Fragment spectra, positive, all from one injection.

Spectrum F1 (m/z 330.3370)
+++ [above 50% of base peak]	330.3362 [precursor]
+ [below 10%]	57.0700 [C4H9+]; 69.0698 [C5H9+]; 70.0650; 71.0853 [C5H11+]; 81.0697 [C6H9+]; 83.0853 [C6H11+]; 88.0756; 93.0696 [C7H9+]; 95.0853 [C7H11+]; 97.0645 [C6H9O+]; 99.0439; 102.0913; 106.0861; 109.0646; 109.1010 [C8H13+]; 113.0594; 121.1011; 123.0802; 123.1167; 125.0592; 169.0854; 213.2141; 295.1566; 295.2258; 312.3254 [C20H42NO+ (H2O lost)]; 313.1643; 313.2354
Interpretation: The ion is C20H44NO2+. Elutes at 4.8 min. CE 32.

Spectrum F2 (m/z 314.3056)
+++ [above 50% of base peak]	279.2315; 297.2416; 297.2787 [C19H37O2+ (NH3 lost)]
++ [10-50%]	57.0700 [C4H9+]; 69.0698 [C5H9+]; 81.0697 [C6H9+]; 83.0853 [C6H11+]; 95.0853 [C7H11+]; 97.1012 [C7H13+]; 109.1009 [C8H13+]; 123.1165; 135.1166 [C10H15+ (C9H25NO2 lost)]; 137.1323 [C10H17+ (C9H23NO2 lost)]; 151.1479 [C11H19+ (C8H21NO2 lost)]
+ [below 10%]	55.0543 [C4H7+]; 67.0542 [C5H7+]; 71.0855 [C5H11+]; 91.0539 [C7H7+]; 93.0697 [C7H9+]; 97.0648 [C6H9O+]; 107.0854 [C8H11+]; 111.0439; 111.1166 [C8H15+]; 121.1009; 169.1586 [C11H21O+ (C8H19NO lost)]; 261.2214; 297.1327; 297.1689
Interpretation: The ion is C19H40NO2+. Elutes at 4.8 min. CE 32.

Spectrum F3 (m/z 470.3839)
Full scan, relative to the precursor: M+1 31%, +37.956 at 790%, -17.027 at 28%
+++ [above 50% of base peak]	69.0698 [C5H9+]; 95.0854 [C7H11+]; 109.1010 [C8H13+]; 123.0803; 123.1166; 417.3352 [C27H45O3+ (2 H2O + NH3 lost)]; 435.3479 [C27H47O4+ (H2O + NH3 lost)]; 453.3600
++ [10-50%]	55.0543 [C4H7+]; 57.0699 [C4H9+]; 67.0540 [C5H7+]; 81.0698 [C6H9+]; 83.0854 [C6H11+]; 93.0696 [C7H9+]; 97.0646 [C6H9O+]; 97.1013 [C7H13+]; 107.0855 [C8H11+]; 111.1168 [C8H15+]; 121.1010; 125.0956 [C8H13O+]; 133.1008 [C10H13+]; 135.1164 [C10H15+]; 137.0965 [C9H13O+]; 137.1322 [C10H17+]; 149.1324 [C11H17+]; 151.1478 [C11H19+]; 389.3430 [C26H45O2+ (CH7NO3 lost)]; 470.3865 [precursor]
Interpretation: Best ion formula, uncertain: C27H52NO5+. Elutes at 4.9 min. CE 32.

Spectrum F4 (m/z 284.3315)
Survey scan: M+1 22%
+++ [above 50% of base peak]	284.3306 [precursor]
+ [below 10%]	57.0700 [C4H9+]; 58.0652 [C3H8N+]; 60.0808 [C3H10N+]; 71.0796; 71.0852 [C5H11+]; 85.1011 [C6H13+ (C13H29N lost)]; 214.1355
Interpretation: C19H42N+; most likely C19H42N as [M]+. No structure assigned. Likely class: Organonitrogen compounds. Elutes at 4.9 min. CE 32.
Ranked candidates for C19H42N [M]+: 0.18 cetrimonium, CCCCCCCCCCCCCCCC[N+](C)(C)C; 0.82 something else

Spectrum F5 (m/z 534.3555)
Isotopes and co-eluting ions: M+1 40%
+++ [above 50% of base peak]	184.0728 [C5H15NO4P+]
++ [10-50%]	86.0963 [C5H12N+]; 534.3551 [precursor]
+ [below 10%]	60.0808 [C3H10N+]; 95.0851; 97.0648; 99.0438; 100.1119 [C6H14N+]; 104.1070; 123.0803; 124.9995 [C2H6O4P+]; 516.3420
Interpretation: LPC 19:2, C27H52NO7P, [M+H]+; lysophosphatidylcholine by its class-specific fragments. Elutes at 4.9 min. CE 32.

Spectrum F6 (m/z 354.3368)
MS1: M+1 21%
+++ [above 50% of base peak]	295.2628 [C19H35O2+ (C3H9N lost)]; 354.3362 [precursor]
++ [10-50%]	69.0698 [C5H9+]; 103.0752 [C5H11O2+]
+ [below 10%]	55.0543 [C4H7+]; 57.0700; 59.0493 [C3H7O+]; 67.0541 [C5H7+]; 79.0538; 81.0698 [C6H9+]; 83.0854 [C6H11+]; 93.0699; 95.0853 [C7H11+]; 97.0643; 97.1010 [C7H13+]; 99.0437; 107.0850; 109.1011 [C8H13+]; 121.1010; 123.0801; 123.1163; 336.2974; 337.2734
Interpretation: C22H44NO2+; most likely C22H44NO2 as [M]+. No structure assigned. Elutes at 4.9 min. CE 32.

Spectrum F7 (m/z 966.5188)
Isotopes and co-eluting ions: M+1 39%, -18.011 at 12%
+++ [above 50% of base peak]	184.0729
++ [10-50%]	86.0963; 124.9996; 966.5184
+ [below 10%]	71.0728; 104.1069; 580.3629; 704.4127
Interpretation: Unknown. Elutes at 5.0 min. CE 32.

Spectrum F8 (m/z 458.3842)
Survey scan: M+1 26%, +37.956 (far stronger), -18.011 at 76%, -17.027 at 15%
+++ [above 50% of base peak]	69.0698 [C5H9+]; 83.0854 [C6H11+]; 95.0855 [C7H11+]; 109.1010 [C8H13+]; 123.1165
++ [10-50%]	55.0543 [C4H7+]; 57.0701 [C4H9+]; 67.0541 [C5H7+]; 81.0696 [C6H9+]; 97.0649 [C6H9O+]; 97.1013 [C7H13+]; 99.0442 [C5H7O2+]; 99.0800 [C6H11O+]; 101.0594 [C5H9O2+]; 107.0853 [C8H11+]; 111.0805 [C7H11O+]; 111.1169 [C8H15+]; 113.0594 [C6H9O2+]; 121.1009; 123.0800; 125.0959 [C8H13O+]; 137.0961 [C9H13O+]; 137.1318 [C10H17+]; 139.0751 [C8H11O2+]; 141.0907 [C8H13O2+]; 149.1327 [C11H17+]; 151.1479 [C11H19+]; 283.2635 [C18H35O2+ (C8H17NO3 lost)]
Interpretation: Best ion formula, uncertain: C26H52NO5+. Elutes at 5.1 min. CE 32.

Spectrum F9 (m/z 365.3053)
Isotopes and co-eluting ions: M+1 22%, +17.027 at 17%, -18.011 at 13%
+++ [above 50% of base peak]	365.3054 [precursor]
++ [10-50%]	55.0543 [C4H7+]; 67.0541 [C5H7+]; 69.0698 [C5H9+]; 81.0698 [C6H9+]; 83.0855 [C6H11+]; 85.0649 [C5H9O+]; 95.0854 [C7H11+]; 97.1010 [C7H13+]; 99.0440; 107.0857 [C8H11+]; 109.1010 [C8H13+]; 121.1007; 123.0802; 123.1165; 137.0957 [C9H13O+]; 137.1321 [C10H17+]; 149.1324 [C11H17+]; 307.2629; 347.2955 [C23H39O2+ (H2O lost)]
+ [below 10%]	57.0700 [C4H9+]; 97.0647 [C6H9O+]; 111.0804 [C7H11O+]; 111.1168 [C8H15+]; 119.0855 [C9H11+]; 135.1160 [C10H15+]; 151.1482 [C11H19+]; 163.1482 [C12H19+]
Interpretation: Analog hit: FA 18:2;O | [M+H]+ | delta +68.0626 | +C5H8. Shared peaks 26, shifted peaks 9. Ion C23H41O3+, neutral C23H40O3. The scaffold is a hypothesis. Elutes at 5.1 min. CE 32.

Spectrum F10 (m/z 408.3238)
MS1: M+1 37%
+++ [above 50% of base peak]	408.3234 [precursor]
++ [10-50%]	86.0963 [C5H12N+]; 124.9996 [C2H6O4P+]; 184.0729 [C5H15NO4P+]
+ [below 10%]	57.0700; 60.0808 [C3H10N+]; 67.0541; 69.0698 [C5H9+]; 71.0728; 72.0807 [C4H10N+]; 81.0699 [C6H9+]; 83.0854; 85.0647 [C5H9O+]; 95.0854 [C7H11+]; 97.0647 [C6H9O+]; 98.9840 [H4O4P+]; 99.0439; 99.0803; 101.0596; 109.1012 [C8H13+]; 113.0593; 121.1011; 123.0801; 123.1167; 212.8556; 320.2946 [C21H38NO+ (H9O3P lost)]; 390.3443; 391.3673
Interpretation: The ion is C21H47NO4P+. Elutes at 5.1 min. CE 32.

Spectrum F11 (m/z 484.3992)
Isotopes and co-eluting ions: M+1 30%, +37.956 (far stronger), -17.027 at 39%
+++ [above 50% of base peak]	109.1011 [C8H13+]; 449.3604 [C28H49O4+ (H2O + NH3 lost)]; 467.3727 [C28H51O5+ (NH3 lost)]
++ [10-50%]	57.0699 [C4H9+]; 67.0542 [C5H7+]; 69.0698 [C5H9+]; 81.0697 [C6H9+]; 83.0853 [C6H11+]; 95.0854 [C7H11+]; 97.0649 [C6H9O+]; 97.1011 [C7H13+]; 107.0854 [C8H11+]; 111.1166 [C8H15+]; 121.1008; 123.0799; 123.1165; 133.1008 [C10H13+]; 137.0956 [C9H13O+]; 137.1323 [C10H17+]; 146.9817; 149.1326 [C11H17+]; 151.1482 [C11H19+]; 155.1063 [C9H15O2+]; 212.9004; 339.2888 [C21H39O3+ (C7H15NO2 lost)]; 403.3577 [C27H47O2+ (CH7NO3 lost)]; 421.3671 [C27H49O3+ (CH5NO2 lost)]; 431.3490 [C28H47O3+ (2 H2O + NH3 lost)]
Interpretation: C28H54NO5+; most likely C28H50O5 as [M+NH4]+. No structure assigned. Elutes at 5.2 min. CE 32.

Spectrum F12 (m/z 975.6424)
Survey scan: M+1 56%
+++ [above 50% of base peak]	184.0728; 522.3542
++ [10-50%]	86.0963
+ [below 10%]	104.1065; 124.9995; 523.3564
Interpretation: Unknown. Elutes at 5.2 min. CE 32.

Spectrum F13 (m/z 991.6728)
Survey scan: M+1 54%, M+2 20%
+++ [above 50% of base peak]	104.1068 [C5H14NO+]; 184.0728 [C5H15NO4P+]; 496.3384; 991.6722 [precursor]
++ [10-50%]	86.0962 [C5H12N+]; 124.9995 [C2H6O4P+]; 478.3279
+ [below 10%]	71.0728; 599.4393
Interpretation: The ion is C48H101N2O14P2+. Likely class: Glycerophospholipids. Elutes at 5.2 min. CE 32.

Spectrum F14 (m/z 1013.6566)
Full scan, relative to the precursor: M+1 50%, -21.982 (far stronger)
+++ [above 50% of base peak]	104.1068 [C5H14NO+]; 459.2473; 518.3206; 1013.6550 [precursor]
++ [10-50%]	86.0963 [C5H12N+]; 146.9816 [C2H5NaO4P+]
+ [below 10%]	184.0729; 313.2733; 460.2515; 519.3250
Interpretation: The ion is C48H100N2NaO14P2+. Likely class: Glycerophospholipids. Elutes at 5.2 min. CE 32.

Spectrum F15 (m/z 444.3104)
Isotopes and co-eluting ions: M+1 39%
+++ [above 50% of base peak]	85.0283 [C4H5O2+]
++ [10-50%]	60.0809 [C3H10N+]; 136.0754 [C8H10NO+]; 165.0545 [C9H9O3+]; 182.0808 [C9H12NO3+]; 444.3091 [precursor]
+ [below 10%]	57.0699; 67.0543 [C5H7+]; 69.0697 [C5H9+]; 81.0697 [C6H9+]; 83.0853 [C6H11+]; 91.0542; 95.0854 [C7H11+]; 97.0645; 97.1010; 103.0388; 109.1008 [C8H13+]; 119.0490; 123.0440 [C7H7O2+]; 123.0803; 123.1168; 135.1167; 144.1015 [C7H14NO2+]; 145.0491 [C6H9O4+]; 147.0437 [C9H7O2+]; 217.2708; 263.2371; 398.3058 [C26H40NO2+ (CH2O2 lost)]
Interpretation: The ion is C27H42NO4+. Elutes at 5.2 min. CE 32.

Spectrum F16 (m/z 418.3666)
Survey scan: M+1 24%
+++ [above 50% of base peak]	418.3675 [precursor]
++ [10-50%]	67.0542 [C5H7+]; 81.0698 [C6H9+]; 95.0854 [C7H11+]; 359.2940 [C24H39O2+ (C3H9N lost)]
+ [below 10%]	55.0544 [C4H7+]; 57.0700 [C4H9+]; 69.0698 [C5H9+]; 79.0542 [C6H7+]; 83.0854 [C6H11+]; 91.0541 [C7H7+]; 93.0698 [C7H9+]; 97.0648 [C6H9O+]; 99.0440 [C5H7O2+]; 105.0698 [C8H9+]; 107.0855 [C8H11+]; 109.0645 [C7H9O+]; 109.1011 [C8H13+]; 113.0595 [C6H9O2+]; 119.0853 [C9H11+]; 121.1008; 123.0800; 123.1163; 131.0853 [C10H11+]; 133.1009 [C10H13+]; 135.1165 [C10H15+]; 147.1164 [C11H15+]; 363.1720
Interpretation: The ion is C27H48NO2+. Likely class: Organonitrogen compounds. Elutes at 5.3 min. CE 32.

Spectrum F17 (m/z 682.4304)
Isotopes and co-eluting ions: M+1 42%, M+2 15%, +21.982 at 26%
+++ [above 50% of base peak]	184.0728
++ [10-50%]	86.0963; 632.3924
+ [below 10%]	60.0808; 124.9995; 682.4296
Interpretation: Not annotated. Elutes at 5.3 min. CE 32.

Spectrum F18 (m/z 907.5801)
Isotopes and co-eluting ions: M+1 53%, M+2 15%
+++ [above 50% of base peak]	454.2916
++ [10-50%]	313.2732 [C19H37O3+]; 436.2814
+ [below 10%]	71.0854; 155.0100; 282.2789 [C18H36NO+]; 393.2396; 455.2955
Interpretation: The ion is C42H89N2O14P2+. Elutes at 5.4 min. CE 32.

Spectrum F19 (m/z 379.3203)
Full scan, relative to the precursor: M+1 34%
+++ [above 50% of base peak]	379.3202 [precursor]
++ [10-50%]	69.0698 [C5H9+]; 95.0854 [C7H11+]; 109.1010 [C8H13+]
+ [below 10%]	55.0544 [C4H7+]; 57.0700 [C4H9+]; 67.0542 [C5H7+]; 81.0698 [C6H9+]; 83.0854 [C6H11+]; 85.0283 [C4H5O2+]; 85.0647 [C5H9O+]; 97.1011 [C7H13+]; 107.0854 [C8H11+]; 109.0646 [C7H9O+]; 111.0801 [C7H11O+]; 111.1167 [C8H15+]; 113.0596 [C6H9O2+]; 121.1010; 123.1166; 125.0959 [C8H13O+]; 135.1166 [C10H15+]; 137.0960 [C9H13O+]; 137.1320 [C10H17+]; 149.1327 [C11H17+]; 151.1480 [C11H19+]; 163.1478 [C12H19+]; 191.1795 [C14H23+ (C10H20O3 lost)]; 361.3102 [C24H41O2+ (H2O lost)]
Interpretation: Best ion formula, uncertain: C24H43O3+. Elutes at 5.4 min. CE 32.

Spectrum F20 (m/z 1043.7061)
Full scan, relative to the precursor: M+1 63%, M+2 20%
+++ [above 50% of base peak]	104.1068 [C5H14NO+]; 184.0728 [C5H15NO4P+]; 1043.7034 [precursor]
++ [10-50%]	86.0963 [C5H12N+]; 124.9995 [C2H6O4P+]; 504.3437; 522.3541
+ [below 10%]	115.9618; 590.3824; 625.4562
Interpretation: The ion is C52H105N2O14P2+. Likely class: Glycerophospholipids. Elutes at 5.4 min. CE 32.

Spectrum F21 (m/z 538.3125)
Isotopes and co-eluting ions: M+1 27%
+++ [above 50% of base peak]	397.2943 [C23H41O5+ (C2H8NO4P lost)]
++ [10-50%]	85.0283 [C4H5O2+]; 538.3112 [precursor]
+ [below 10%]	57.0336; 57.0700 [C4H9+]; 67.0541; 69.0699; 71.0854 [C5H11+]; 81.0698 [C6H9+]; 83.0853; 85.1010 [C6H13+]; 95.0854 [C7H11+]; 102.0548 [C4H8NO2+]; 109.1011; 159.0649; 239.2363; 282.2786; 313.2743; 398.2983; 520.3025 [C25H47NO8P+ (H2O lost)]
Interpretation: The ion is C25H49NO9P+. Elutes at 5.4 min. CE 32.

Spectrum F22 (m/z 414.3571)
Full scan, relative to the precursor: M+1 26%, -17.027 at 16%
+++ [above 50% of base peak]	99.0439 [C5H7O2+]; 414.3570 [precursor]
++ [10-50%]	85.0283 [C4H5O2+]
+ [below 10%]	57.0699; 60.0808 [C3H10N+]; 69.0697; 71.0490; 81.0698; 83.0854; 95.0855 [C7H11+]; 97.1012; 109.1012 [C8H13+]; 123.1164; 137.1324; 144.1018; 300.9919; 322.3104 [C21H40NO+ (C3H8O3 lost)]; 355.2846 [C21H39O4+ (C3H9N lost)]; 368.3156 [C22H42NO3+ (C2H6O lost)]; 379.3192; 397.3321
Interpretation: CAR 17:0, C24H47NO4, [M+H]+; acylcarnitine by its class-specific fragments. Elutes at 5.4 min. CE 32.

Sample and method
Source: Mus musculus
MS platform: Thermo Q Exactive HF hybrid Orbitrap
Sample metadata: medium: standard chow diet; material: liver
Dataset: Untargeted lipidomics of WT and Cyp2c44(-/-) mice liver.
